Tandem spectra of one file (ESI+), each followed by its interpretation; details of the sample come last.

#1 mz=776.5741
{"mzs": [85.101, 87.044, 89.060, 97.101, 99.117, 111.117, 117.091, 131.070, 133.086, 175.097, 177.112, 221.139, 257.248, 301.273, 447.348, 759.548, 776.573], "intensities": [24, 14, 100, 6, 4, 5, 11, 5, 67, 3, 23, 5, 3, 4, 4, 5, 8], "assignment": ["C6H13+", "C4H7O2+", "C4H9O2+", "C7H13+", "C7H15+", "C8H15+", "C6H13O2+", "C6H11O3+", "C6H13O3+", "", "C8H17O4+", "C10H21O5+", "", "", "", "C38H79O14+ (loss of NH3)", "C38H82NO14+ (precursor)"]}
Interpretation: C38H82NO14+; most likely C38H78O14 as [M+NH4]+. No structure assigned. Likely class: Organooxygen compounds. Elutes at 5.3 min.
Structure candidates for C38H78O14 [M+NH4]+, most likely first: CCCCCCCCCCCCOCCOCCOCCOCCOCCOCCOCCOCCOCCOCCOCCOCCOCCO: 30%; something else: 70%

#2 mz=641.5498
{"mzs": [89.060, 115.087, 116.071, 227.201, 333.290, 351.301, 352.285, 369.311, 641.546], "intensities": [3, 100, 12, 25, 7, 27, 9, 14, 31], "assignment": ["", "C5H11N2O+", "C5H10NO2+", "C14H27O2+", "C21H37N2O+", "C21H39N2O2+", "C21H38NO3+", "C21H41N2O3+", "C37H73N2O6+ (precursor)"]}
Interpretation: C37H73N2O6+; most likely C37H72N2O6 as [M+H]+. No structure assigned. Likely class: Carboxylic acids and derivatives. Elutes at 5.3 min.
Structure candidates for C37H72N2O6 [M+H]+, most likely first: CCCCCCCCCCCCCC(O)CC(=O)OC(CCCCCCCCCCCCC)CC(=O)NC(CCCN)C(=O)O (in silico): 12%; CC(C)CCCCCCCCCCC(O)CC(=O)OC(CCCCCCCCCCC(C)C)CC(=O)NC(CCCN)C(=O)O (in silico): 5%; something else: 83%

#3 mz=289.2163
{"mzs": [81.070, 85.065, 95.086, 107.086, 109.101, 183.175, 187.112, 189.128, 211.112, 212.115, 215.144, 229.159, 229.194, 243.175, 253.195, 254.162, 271.151, 271.172, 271.205, 272.065, 272.173, 289.216], "intensities": [11, 100, 15, 11, 17, 12, 16, 21, 15, 39, 46, 13, 10, 13, 11, 47, 18, 12, 75, 11, 90, 82], "assignment": ["C6H9+", "C5H9O+", "C7H11+", "C8H11+", "C8H13+", "C12H23O+", "C13H15O+", "C13H17O+", "", "", "C15H19O+ (loss of C4H10O)", "C16H21O+ (loss of C3H8O)", "C17H25+ (loss of C2H4O2)", "C17H23O+ (loss of C2H6O)", "C19H25+ (loss of 2 H2O)", "", "", "", "C19H27O+ (loss of H2O)", "", "", "C19H29O2+ (precursor)"]}
Interpretation: The ion is C19H29O2+. Elutes at 4.9 min.

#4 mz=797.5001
{"mzs": [83.086, 98.984, 101.096, 125.000, 143.010, 199.073, 225.088, 299.161, 399.250, 797.504], "intensities": [21, 9, 29, 3, 12, 100, 3, 88, 58, 23], "assignment": ["C6H11+", "H4O4P+", "C6H13O+", "", "C2H8O5P+", "C6H16O5P+", "", "C12H28O6P+", "C18H40O7P+", "C36H79O14P2+ (precursor)"]}
Interpretation: The ion is C36H79O14P2+. Likely class: Organic phosphoric acids and derivatives. Elutes at 5.3 min.

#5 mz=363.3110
{"mzs": [85.101, 89.060, 97.101, 99.117, 107.070, 111.117, 133.086, 151.097, 177.112, 195.123, 363.311], "intensities": [39, 100, 4, 5, 7, 4, 49, 7, 10, 52, 15], "assignment": ["C6H13+", "", "", "C7H15+", "C4H11O3+", "", "", "C6H15O4+", "", "C8H19O5+", "C20H43O5+ (precursor)"]}
Interpretation: The ion is C20H43O5+. Likely class: Organooxygen compounds. Elutes at 5.4 min.

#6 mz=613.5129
{"mzs": [89.060, 115.087, 116.071, 133.097, 301.181, 305.259, 323.269, 324.252, 341.281, 351.301, 613.515], "intensities": [4, 100, 11, 3, 3, 6, 25, 7, 15, 4, 27], "assignment": ["", "C5H11N2O+", "C5H10NO2+", "", "", "C19H33N2O+", "C19H35N2O2+", "C19H34NO3+", "C19H37N2O3+", "C21H39N2O2+", "C35H69N2O6+ (precursor)"]}
Interpretation: C35H69N2O6+; most likely C35H68N2O6 as [M+H]+. No structure assigned. Likely class: Carboxylic acids and derivatives. Elutes at 4.9 min.
Structure candidates for C35H68N2O6 [M+H]+, most likely first: CCCCCCCCCCCCCC(O)CC(=O)OC(CCCCCCCCCCC)CC(=O)NC(CCCN)C(=O)O (in silico): 20%; something else: 80%

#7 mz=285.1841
{"mzs": [85.065, 155.086, 197.096, 197.133, 207.117, 224.120, 225.128, 267.174, 285.184], "intensities": [100, 6, 6, 7, 6, 9, 79, 63, 8], "assignment": ["C5H9O+", "C12H11+", "C14H13O+ (loss of C5H12O)", "C15H17+ (loss of C4H8O2)", "C16H15+ (loss of C3H10O2)", "", "C16H17O+ (loss of C3H8O)", "C19H23O+ (loss of H2O)", "C19H25O2+ (precursor)"]}
Interpretation: The ion is C19H25O2+. Elutes at 5.0 min.

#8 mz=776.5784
{"mzs": [85.101, 87.044, 89.060, 97.101, 99.117, 111.117, 117.091, 131.070, 133.086, 177.112, 221.139, 257.248, 301.273, 447.347, 759.548, 776.574], "intensities": [26, 14, 100, 6, 4, 6, 12, 5, 71, 23, 5, 3, 4, 4, 5, 8], "assignment": ["C6H13+", "C4H7O2+", "C4H9O2+", "C7H13+", "", "C8H15+", "C6H13O2+", "C6H11O3+", "C6H13O3+", "C8H17O4+", "C10H21O5+", "", "", "", "C38H79O14+ (loss of NH3)", "C38H82NO14+ (precursor)"]}
Interpretation: C38H82NO14+; most likely C38H78O14 as [M+NH4]+. No structure assigned. Likely class: Organooxygen compounds. Elutes at 5.3 min.
Structure candidates for C38H78O14 [M+NH4]+, most likely first: CCCCCCCCCCCCOCCOCCOCCOCCOCCOCCOCCOCCOCCOCCOCCOCCOCCO: 30%; something else: 70%

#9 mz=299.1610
{"mzs": [83.086, 98.984, 101.096, 125.000, 143.011, 199.073, 299.162], "intensities": [33, 20, 52, 6, 18, 100, 36], "assignment": ["C6H11+", "H4O4P+", "C6H13O+", "", "C2H8O5P+", "C6H16O5P+", "C12H28O6P+ (precursor)"]}
Interpretation: Level 3: C12H27O6P | [M+H]+ | Bis(2-butoxyethyl) hydrogen phosphate or isomer | OP(=O)(OCCOCCCC)OCCOCCCC Possibly an in-source product of scan 4. Elutes at 5.3 min.

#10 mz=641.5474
{"mzs": [115.087, 116.071, 159.077, 333.290, 351.301, 352.285, 369.311, 641.546], "intensities": [100, 13, 3, 7, 26, 9, 14, 27], "assignment": ["C5H11N2O+", "C5H10NO2+", "", "C21H37N2O+", "C21H39N2O2+", "C21H38NO3+", "C21H41N2O3+", "C37H73N2O6+ (precursor)"]}
Interpretation: C37H73N2O6+; most likely C37H72N2O6 as [M+H]+. No structure assigned. Likely class: Carboxylic acids and derivatives. Elutes at 5.3 min.
Structure candidates for C37H72N2O6 [M+H]+, most likely first: CCCCCCCCCCCCCC(O)CC(=O)OC(CCCCCCCCCCCCC)CC(=O)NC(CCCN)C(=O)O (in silico): 12%; CC(C)CCCCCCCCCCC(O)CC(=O)OC(CCCCCCCCCCC(C)C)CC(=O)NC(CCCN)C(=O)O (in silico): 5%; something else: 83%

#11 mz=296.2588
{"mzs": [81.070, 83.086, 93.070, 95.086, 97.101, 99.081, 107.086, 109.101, 121.101, 123.117, 135.117, 147.117, 149.133, 153.128, 163.148, 165.128, 181.159, 219.211, 243.211, 261.221, 279.232, 296.259], "intensities": [51, 17, 12, 57, 12, 54, 13, 31, 19, 15, 18, 56, 14, 13, 16, 18, 11, 12, 23, 26, 100, 26], "assignment": ["C6H9+", "C6H11+", "C7H9+", "C7H11+", "C7H13+", "C6H11O+", "C8H11+", "C8H13+", "C9H13+", "C9H15+", "C10H15+", "C11H15+", "C11H17+", "C10H17O+", "C12H19+", "C11H17O+", "C12H21O+", "C16H27+ (loss of C2H7NO2)", "C18H27+ (loss of 2 H2O + NH3)", "C18H29O+ (loss of H2O + NH3)", "C18H31O2+ (loss of NH3)", "C18H34NO2+ (precursor)"]}
Interpretation: The ion is C18H34NO2+. Elutes at 5.1 min.

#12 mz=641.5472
{"mzs": [115.087, 116.071, 159.077, 333.290, 351.301, 352.285, 369.312, 641.547], "intensities": [100, 12, 3, 6, 26, 9, 14, 33], "assignment": ["C5H11N2O+", "C5H10NO2+", "", "C21H37N2O+", "C21H39N2O2+", "C21H38NO3+", "C21H41N2O3+", "C37H73N2O6+ (precursor)"]}
Interpretation: C37H73N2O6+; most likely C37H72N2O6 as [M+H]+. No structure assigned. Likely class: Carboxylic acids and derivatives. Elutes at 5.0 min.
Structure candidates for C37H72N2O6 [M+H]+, most likely first: CCCCCCCCCCCCCC(O)CC(=O)OC(CCCCCCCCCCCCC)CC(=O)NC(CCCN)C(=O)O (in silico): 12%; CC(C)CCCCCCCCCCC(O)CC(=O)OC(CCCCCCCCCCC(C)C)CC(=O)NC(CCCN)C(=O)O (in silico): 5%; something else: 83%

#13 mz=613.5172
{"mzs": [115.087, 116.071, 159.076, 305.259, 323.269, 324.254, 341.280, 351.301, 613.516], "intensities": [100, 12, 4, 6, 25, 9, 13, 3, 30], "assignment": ["C5H11N2O+", "C5H10NO2+", "", "C19H33N2O+", "C19H35N2O2+", "C19H34NO3+", "C19H37N2O3+", "", "C35H69N2O6+ (precursor)"]}
Interpretation: C35H69N2O6+; most likely C35H68N2O6 as [M+H]+. No structure assigned. Likely class: Carboxylic acids and derivatives. Elutes at 5.0 min.
Structure candidates for C35H68N2O6 [M+H]+, most likely first: CCCCCCCCCCCCCC(O)CC(=O)OC(CCCCCCCCCCC)CC(=O)NC(CCCN)C(=O)O (in silico): 20%; something else: 80%

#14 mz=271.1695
{"mzs": [169.101, 183.117, 193.101, 210.104, 211.112, 211.147, 253.159, 271.169], "intensities": [5, 5, 7, 8, 100, 4, 63, 60], "assignment": ["C13H13+", "C14H15+ (loss of C4H8O2)", "C15H13+ (loss of C3H10O2)", "", "C15H15O+ (loss of C3H8O)", "C16H19+ (loss of C2H4O2)", "C18H21O+ (loss of H2O)", "C18H23O2+ (precursor)"]}
Interpretation: The ion is C18H23O2+. Elutes at 4.9 min.

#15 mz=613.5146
{"mzs": [115.087, 116.071, 305.258, 323.269, 324.253, 341.280, 351.302, 613.516], "intensities": [100, 12, 7, 23, 9, 13, 3, 32], "assignment": ["C5H11N2O+", "C5H10NO2+", "C19H33N2O+", "C19H35N2O2+", "C19H34NO3+", "C19H37N2O3+", "", "C35H69N2O6+ (precursor)"]}
Interpretation: C35H69N2O6+; most likely C35H68N2O6 as [M+H]+. No structure assigned. Likely class: Carboxylic acids and derivatives. Elutes at 5.0 min.
Structure candidates for C35H68N2O6 [M+H]+, most likely first: CCCCCCCCCCCCCC(O)CC(=O)OC(CCCCCCCCCCC)CC(=O)NC(CCCN)C(=O)O (in silico): 20%; something else: 80%

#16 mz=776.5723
{"mzs": [85.101, 87.044, 89.060, 97.101, 99.117, 111.117, 113.132, 117.091, 131.070, 133.086, 161.117, 169.195, 175.097, 177.112, 221.139, 257.247, 301.273, 759.547, 776.573], "intensities": [26, 15, 100, 4, 5, 4, 3, 12, 5, 69, 3, 4, 3, 23, 5, 4, 5, 4, 8], "assignment": ["C6H13+", "C4H7O2+", "C4H9O2+", "", "C7H15+", "C8H15+", "", "C6H13O2+", "C6H11O3+", "C6H13O3+", "", "", "", "C8H17O4+", "C10H21O5+", "C16H33O2+", "C18H37O3+", "C38H79O14+ (loss of NH3)", "C38H82NO14+ (precursor)"]}
Interpretation: C38H82NO14+; most likely C38H78O14 as [M+NH4]+. No structure assigned. Likely class: Organooxygen compounds. Elutes at 5.3 min.
Structure candidates for C38H78O14 [M+NH4]+, most likely first: CCCCCCCCCCCCOCCOCCOCCOCCOCCOCCOCCOCCOCCOCCOCCOCCOCCO: 30%; something else: 70%

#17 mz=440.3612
{"mzs": [83.086, 85.101, 87.044, 89.060, 97.101, 99.117, 111.117, 117.091, 133.086, 141.164, 177.112, 195.123, 229.217, 239.149, 273.242, 283.175, 399.181, 423.332, 440.356], "intensities": [7, 30, 5, 100, 4, 3, 3, 4, 64, 6, 22, 4, 8, 3, 5, 28, 4, 32, 3], "assignment": ["C6H11+", "C6H13+", "C4H7O2+", "C4H9O2+", "C7H13+", "", "", "", "C6H13O3+", "C10H21+", "C8H17O4+", "", "C14H29O2+", "", "", "C12H27O7+", "", "C22H47O7+ (loss of NH3)", "C22H50NO7+ (precursor)"]}
Interpretation: C22H50NO7+; most likely C22H46O7 as [M+NH4]+. No structure assigned. Likely class: Organooxygen compounds. Elutes at 5.1 min.
Structure candidates for C22H46O7 [M+NH4]+, most likely first: CCCCCCCCCCOCCOCCOCCOCCOCCOCCO: 45%; CC(C)CCCCCCCOCCOCCOCCOCCOCCOCCO: 6%; something else: 49%

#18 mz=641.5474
{"mzs": [115.087, 116.071, 333.290, 351.301, 352.285, 369.312, 641.547], "intensities": [100, 12, 7, 27, 9, 14, 32], "assignment": ["C5H11N2O+", "C5H10NO2+", "C21H37N2O+", "C21H39N2O2+", "C21H38NO3+", "C21H41N2O3+", "C37H73N2O6+ (precursor)"]}
Interpretation: C37H73N2O6+; most likely C37H72N2O6 as [M+H]+. No structure assigned. Likely class: Carboxylic acids and derivatives. Elutes at 5.2 min.
Structure candidates for C37H72N2O6 [M+H]+, most likely first: CCCCCCCCCCCCCC(O)CC(=O)OC(CCCCCCCCCCCCC)CC(=O)NC(CCCN)C(=O)O (in silico): 12%; CC(C)CCCCCCCCCCC(O)CC(=O)OC(CCCCCCCCCCC(C)C)CC(=O)NC(CCCN)C(=O)O (in silico): 5%; something else: 83%

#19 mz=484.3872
{"mzs": [83.086, 85.101, 87.044, 89.060, 99.117, 117.091, 133.086, 141.164, 177.112, 221.139, 229.217, 239.149, 273.242, 283.176, 327.201, 447.348, 467.358], "intensities": [7, 35, 5, 100, 4, 6, 69, 6, 23, 4, 8, 4, 6, 4, 18, 4, 27], "assignment": ["C6H11+", "C6H13+", "C4H7O2+", "C4H9O2+", "C7H15+", "C6H13O2+", "C6H13O3+", "C10H21+", "C8H17O4+", "C10H21O5+", "C14H29O2+", "", "", "C12H27O7+", "C14H31O8+", "", "C24H51O8+ (loss of NH3)"]}
Interpretation: C24H54NO8+; most likely C24H50O8 as [M+NH4]+. No structure assigned. Likely class: Organooxygen compounds. Elutes at 5.1 min.
Structure candidates for C24H50O8 [M+NH4]+, most likely first: CCCCCCCCCCOCCOCCOCCOCCOCCOCCOCCO: 50%; something else: 50%

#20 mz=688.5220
{"mzs": [85.101, 87.044, 89.060, 97.101, 99.117, 111.117, 117.091, 131.070, 133.086, 177.112, 221.139, 257.247, 301.273, 503.306, 671.494, 688.522], "intensities": [26, 11, 100, 5, 5, 5, 10, 4, 69, 23, 5, 3, 4, 4, 7, 7], "assignment": ["C6H13+", "C4H7O2+", "C4H9O2+", "C7H13+", "C7H15+", "C8H15+", "C6H13O2+", "C6H11O3+", "C6H13O3+", "C8H17O4+", "C10H21O5+", "C16H33O2+", "C18H37O3+", "C22H47O12+", "C34H71O12+ (loss of NH3)", "C34H74NO12+ (precursor)"]}
Interpretation: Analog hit: Polidocanol | CCCCCCCCCCCCOCCOCCOCCOCCOCCOCCOCCOCCOCCO | [M+NH4]+ | delta +88.0524 | +C4H8O2. Likely C34H70O12, observed as [M+NH4]+. The scaffold is a hypothesis. Elutes at 5.3 min.

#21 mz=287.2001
{"mzs": [85.065, 131.086, 171.081, 187.112, 209.133, 213.128, 226.136, 227.143, 269.190, 287.200], "intensities": [3, 4, 41, 3, 3, 69, 5, 58, 29, 100], "assignment": ["", "C10H11+", "C12H11O+", "C13H15O+", "C16H17+ (loss of C3H10O2)", "C15H17O+ (loss of C4H10O)", "", "C16H19O+ (loss of C3H8O)", "C19H25O+ (loss of H2O)", "C19H27O2+ (precursor)"]}
Interpretation: The ion is C19H27O2+. Likely class: Prenol lipids. Elutes at 4.9 min.

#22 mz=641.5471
{"mzs": [115.087, 116.071, 133.097, 333.290, 351.301, 352.285, 369.312, 641.547], "intensities": [100, 12, 3, 7, 27, 9, 14, 34], "assignment": ["C5H11N2O+", "C5H10NO2+", "", "C21H37N2O+", "C21H39N2O2+", "C21H38NO3+", "C21H41N2O3+", "C37H73N2O6+ (precursor)"]}
Interpretation: C37H73N2O6+; most likely C37H72N2O6 as [M+H]+. No structure assigned. Likely class: Carboxylic acids and derivatives. Elutes at 4.9 min.
Structure candidates for C37H72N2O6 [M+H]+, most likely first: CCCCCCCCCCCCCC(O)CC(=O)OC(CCCCCCCCCCCCC)CC(=O)NC(CCCN)C(=O)O (in silico): 12%; CC(C)CCCCCCCCCCC(O)CC(=O)OC(CCCCCCCCCCC(C)C)CC(=O)NC(CCCN)C(=O)O (in silico): 5%; something else: 83%

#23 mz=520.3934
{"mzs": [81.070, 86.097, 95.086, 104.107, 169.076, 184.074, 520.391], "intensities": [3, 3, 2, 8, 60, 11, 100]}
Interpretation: Not annotated. Elutes at 5.0 min.

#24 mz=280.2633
{"mzs": [81.070, 83.086, 93.070, 95.086, 97.101, 100.076, 107.086, 109.101, 114.092, 119.086, 121.101, 123.117, 133.101, 135.117, 147.117, 149.133, 161.133, 163.148, 175.148, 245.227, 263.237, 280.263], "intensities": [88, 50, 21, 100, 39, 16, 23, 70, 19, 24, 29, 36, 35, 22, 31, 20, 23, 17, 16, 75, 73, 55], "assignment": ["C6H9+", "C6H11+", "C7H9+", "C7H11+", "C7H13+", "C5H10NO+", "C8H11+", "C8H13+", "C6H12NO+", "C9H11+", "C9H13+", "C9H15+", "C10H13+", "C10H15+", "C11H15+", "C11H17+", "", "C12H19+", "", "C18H29+ (loss of H2O + NH3)", "C18H31O+ (loss of NH3)", "C18H34NO+ (precursor)"]}
Interpretation: The ion is C18H34NO+. Likely class: Fatty Acyls. Possibly formed in the source. Elutes at 5.0 min.

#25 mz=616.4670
{"mzs": [83.086, 85.101, 87.044, 89.060, 117.091, 133.086, 141.164, 154.087, 175.097, 177.112, 221.138, 227.201, 229.216, 273.243, 447.346, 459.282, 599.437, 616.460], "intensities": [3, 23, 16, 100, 9, 59, 4, 6, 3, 22, 5, 3, 4, 5, 4, 6, 7, 4], "assignment": ["C6H11+", "C6H13+", "C4H7O2+", "C4H9O2+", "C6H13O2+", "C6H13O3+", "", "", "C8H15O4+", "C8H17O4+", "C10H21O5+", "", "C14H29O2+", "C16H33O3+", "", "", "C30H63O11+ (loss of NH3)", "C30H66NO11+ (precursor)"]}
Interpretation: Level 3: related to the [M+NH4]+ ion of Polidocanol, CCCCCCCCCCCCOCCOCCOCCOCCOCCOCCOCCOCCOCCO, with +O (+15.9949 Da). That gives C30H62O11 ([M+NH4]+). Probably an extra oxygen (hydroxylated or oxidized form); the site is not known. The formula is firmer than the structure. Elutes at 5.2 min.

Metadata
Sample origin: Amycolatopsis
Instrument: Q-Exactive
Preparation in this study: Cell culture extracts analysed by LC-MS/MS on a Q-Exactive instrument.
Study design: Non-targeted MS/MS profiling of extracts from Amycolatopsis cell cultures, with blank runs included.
Sample metadata: material: cell culture extract; method: Q-Exactive LC-MS/MS
Study: Amycolatopsis Extracts
Accession: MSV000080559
